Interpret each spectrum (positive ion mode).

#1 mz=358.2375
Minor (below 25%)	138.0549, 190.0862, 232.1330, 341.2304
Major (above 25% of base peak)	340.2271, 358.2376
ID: Likely formula C22H31NO3 ([M+H]+, ion C22H32NO3+). Observed at 2.7 min.
Chance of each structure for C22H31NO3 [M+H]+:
- Songorine, C=C1C2CC3(C1O)C1CC4C5(C)CCC(O)C4(C1N(CC)C5)C3CC2=O (0.19)
- other (0.81)
Peaks:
- m/z 138.0549 C7H8NO2+
- m/z 190.0862 C11H12NO2+
- m/z 232.1330 C14H18NO2+
- m/z 340.2271 C22H30NO2+ (loss of H2O)
- m/z 358.2376 C22H32NO3+ precursor

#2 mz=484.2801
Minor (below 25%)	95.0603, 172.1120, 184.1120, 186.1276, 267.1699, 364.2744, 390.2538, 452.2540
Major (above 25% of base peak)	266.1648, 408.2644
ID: Ion formula C27H38N3O5+; adduct and structure open. Another ion of the same compound would help confirm this. Observed at 2.8 min.
Peaks:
- m/z 95.0603 C5H7N2+
- m/z 172.1120 C12H14N+
- m/z 184.1120 C13H14N+
- m/z 186.1276 C13H16N+
- m/z 266.1648 C17H20N3+
- m/z 364.2744 C24H34N3+
- m/z 390.2538 C25H32N3O+ (loss of C2H6O4)
- m/z 408.2644 C25H34N3O2+ (loss of C2H4O3)
- m/z 452.2540 C26H34N3O4+ (loss of CH4O)

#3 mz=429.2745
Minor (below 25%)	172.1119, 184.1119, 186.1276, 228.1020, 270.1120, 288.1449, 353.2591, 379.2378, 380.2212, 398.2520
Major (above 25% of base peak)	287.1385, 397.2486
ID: Likely formula C25H36N2O4 ([M+H]+, ion C25H37N2O4+). Observed at 2.8 min.
Peaks:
- m/z 172.1119 C12H14N+
- m/z 184.1119 C13H14N+
- m/z 186.1276 C13H16N+
- m/z 228.1020 C14H14NO2+
- m/z 270.1120 C16H16NO3+
- m/z 287.1385 C16H19N2O3+
- m/z 353.2591 C23H33N2O+ (loss of C2H4O3)
- m/z 379.2378 C24H31N2O2+ (loss of CH6O2)
- m/z 380.2212 C24H30NO3+ (loss of CH7NO)
- m/z 397.2486 C24H33N2O3+ (loss of CH4O)

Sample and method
Source given for the study: environmental samples
Instrument: Q Exactive
Preparation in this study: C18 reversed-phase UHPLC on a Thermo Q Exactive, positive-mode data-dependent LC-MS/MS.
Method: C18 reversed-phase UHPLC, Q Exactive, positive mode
Study: EMP 500 Metabolomics
MassIVE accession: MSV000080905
